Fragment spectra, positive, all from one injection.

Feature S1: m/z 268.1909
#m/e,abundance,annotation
76.0944,1,
84.0810,2,C5H10N+
89.1065,1,
90.1100,2,
91.1132,3,
95.0856,1,C7H11+
101.0595,1,C5H9O2+
117.0544,2,C5H9O3+
162.0914,1,
190.0862,1,
204.1016,2,
222.1126,2,
223.1178,2,
224.1643,4,C13H22NO2+ loss of C2H4O
236.0914,1,
250.1060,7,
250.1801,16,C15H24NO2+ loss of H2O
268.1909,100,C15H26NO3+ precursor
Call: Ion formula C15H26NO3+; adduct and structure open. (p = 0.97). Eluted at 2.8 min.

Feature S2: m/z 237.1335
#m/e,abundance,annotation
95.0856,5,C7H11+
103.0390,100,C4H7O3+
103.0753,14,C5H11O2+
117.0547,67,C5H9O3+
161.0812,5,C7H13O4+ loss of C3H8O2
178.1229,4,
201.1385,7,
219.1153,8,
219.1500,6,
220.1456,3,
Call: C10H21O6+; most likely C10H20O6 as [M+H]+. No structure assigned. Likely class: Carboxylic acids and derivatives. (p = 0.96). Eluted at 3.4 min.

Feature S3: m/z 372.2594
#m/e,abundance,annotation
87.0441,3,
89.0598,95,C4H9O2+
90.1099,4,
91.1133,4,
133.0860,100,C6H13O3+
177.1123,29,C8H17O4+
221.1379,5,
239.1489,6,C10H23O6+
283.1749,7,C12H27O7+ loss of C4H11NO
291.1235,3,
319.1176,5,
327.2017,88,C14H31O8+ loss of C2H7N
337.0917,4,
337.1285,6,
355.1409,4,
372.2599,10,C16H38NO8+ precursor
Call: C16H38NO8+; most likely C16H34O8 as [M+NH4]+. No structure assigned. Likely class: Organooxygen compounds. (p = 0.96). Eluted at 3.3 min.
Structure candidates for C16H34O8 [M+NH4]+, most likely first: CCOCCOCCOCCOCCOCCOCCOCCO 20%; none of these 80%

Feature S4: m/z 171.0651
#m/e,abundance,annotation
77.0388,5,C6H5+ loss of C2H6O4
79.0545,50,C6H7+ loss of C2H4O4
81.0701,20,C6H9+ loss of C2H2O4
83.0494,6,C5H7O+ loss of C3H4O3
95.0492,8,C6H7O+ loss of C2H4O3
97.0077,29,
97.0649,21,C6H9O+ loss of C2H2O3
107.0492,47,C7H7O+ loss of CH2O2 + H2O
109.0648,20,C7H9O+ loss of CH2O3
111.0441,18,C6H7O2+ loss of C2H4O2
111.0805,6,
120.0236,17,
125.0598,97,C7H9O2+ loss of CH2O2
130.0080,20,
135.0441,100,C8H7O2+ loss of 2 H2O
148.0185,39,
153.0547,50,C8H9O3+ loss of H2O
171.0653,34,C8H11O4+ precursor
Call: Ion formula C8H11O4+; adduct and structure open. (p = 1.00). Eluted at 2.8 min.

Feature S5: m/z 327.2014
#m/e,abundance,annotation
87.0442,3,
89.0598,100,C4H9O2+
133.0860,57,C6H13O3+
177.1122,11,C8H17O4+
327.2018,9,C14H31O8+ precursor
Call: Ion formula C14H31O8+; adduct and structure open. Likely class: Organooxygen compounds. (p = 1.00). Eluted at 3.3 min.

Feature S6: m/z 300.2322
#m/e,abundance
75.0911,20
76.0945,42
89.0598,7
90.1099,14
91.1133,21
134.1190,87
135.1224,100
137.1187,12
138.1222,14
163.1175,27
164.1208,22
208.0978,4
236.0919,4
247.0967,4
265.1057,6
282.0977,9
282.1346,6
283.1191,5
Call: No confident match or formula. Eluted at 3.5 min.

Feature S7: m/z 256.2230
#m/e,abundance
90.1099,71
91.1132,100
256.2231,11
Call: Unassigned. Eluted at 3.5 min.

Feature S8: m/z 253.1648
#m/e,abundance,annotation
87.0441,4,C4H7O2+
89.0598,100,C4H9O2+
90.1099,7,
91.1132,7,
103.0754,9,C5H11O2+
107.0703,3,C4H11O3+
133.0859,24,C6H13O3+
147.1018,3,C7H15O3+
149.1382,3,
151.0965,6,C6H15O4+
177.1122,7,C8H17O4+ loss of C3H8O2
195.1225,4,C8H19O5+ loss of C3H6O
235.1125,3,
Call: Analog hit: Tetraethyleneglycol monobutyl ether | CCCCOCCOCCOCCOCCO | [M+H]+ | delta +1.9793 | +O -CH2. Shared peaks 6, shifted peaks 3. Formula C11H24O6, [M+H]+. The scaffold is a hypothesis. Eluted at 3.1 min.

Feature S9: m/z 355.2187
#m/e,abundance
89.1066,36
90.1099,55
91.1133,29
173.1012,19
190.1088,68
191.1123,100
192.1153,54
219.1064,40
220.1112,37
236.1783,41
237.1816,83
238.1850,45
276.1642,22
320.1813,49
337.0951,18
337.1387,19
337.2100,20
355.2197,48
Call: Not annotated. Eluted at 3.0 min.

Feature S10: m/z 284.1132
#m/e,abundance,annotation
89.0598,20,C4H9O2+
90.1101,3,
91.1132,5,
103.0390,36,C4H7O3+
107.0855,14,C8H11+
133.0647,4,
133.0860,9,C6H13O3+
147.0653,5,C6H11O4+
151.0753,10,C9H11O2+
177.0908,4,
192.1020,19,C11H14NO2+ loss of C2H4O4
220.0964,10,C12H14NO3+ loss of CH2O2 + H2O
238.1073,22,C12H16NO4+ loss of CH2O2
248.0921,4,
266.1023,100,C13H16NO5+ loss of H2O
266.1390,4,
267.1454,7,
284.1136,34,C13H18NO6+ precursor
Call: C13H18NO6+; most likely C13H17NO6 as [M+H]+. No structure assigned. (p = 0.95). Eluted at 3.2 min.

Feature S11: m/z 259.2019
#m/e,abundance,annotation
83.0858,3,
100.1121,77,C6H14N+
111.0442,5,C6H7O2+
115.0754,3,
117.1387,7,C6H17N2+
209.1650,18,C12H21N2O+ loss of CH6O2
210.1490,5,C12H20NO2+ loss of CH7NO
227.1755,9,C12H23N2O2+ loss of CH4O
259.2020,100,C13H27N2O3+ precursor
Call: C13H27N2O3+; most likely C13H26N2O3 as [M+H]+. No structure assigned. Likely class: Fatty Acyls. (p = 0.99). Eluted at 3.2 min.
Structure candidates for C13H26N2O3 [M+H]+, most likely first: methyl 6-(6-aminohexylamino)-6-oxohexanoate, COC(=O)CCCCC(=O)NCCCCCCN 45%; 7-(6-aminohexylamino)-7-oxoheptanoic acid, NCCCCCCNC(=O)CCCCCC(=O)O 18%; none of these 37%

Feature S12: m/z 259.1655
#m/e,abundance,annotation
81.0335,4,
90.1099,7,
91.1133,6,
96.0809,8,C6H10N+
97.0649,3,
111.0441,4,
114.0914,100,C6H12NO+
128.0707,3,
131.1179,4,
206.1180,6,C12H16NO2+ loss of 2 H2O + NH3
224.1281,11,C12H18NO3+ loss of H2O + NH3
241.1551,20,C12H21N2O3+ loss of H2O
Call: C12H23N2O4+; most likely C12H22N2O4 as [M+H]+. No structure assigned. (p = 0.96). Eluted at 2.9 min.
Structure candidates for C12H22N2O4 [M+H]+, most likely first: NC(=O)CCCCCNC(=O)CCCCC(=O)O (in silico) 15%; none of these 85%

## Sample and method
Source given for the study: environmental samples
Mass spectrometer: Q Exactive
Sample metadata: extract: PPL solid-phase extraction, methanol eluate; material: seawater dissolved organic matter extract; time: initial; setting: dark incubation experiment
Dataset: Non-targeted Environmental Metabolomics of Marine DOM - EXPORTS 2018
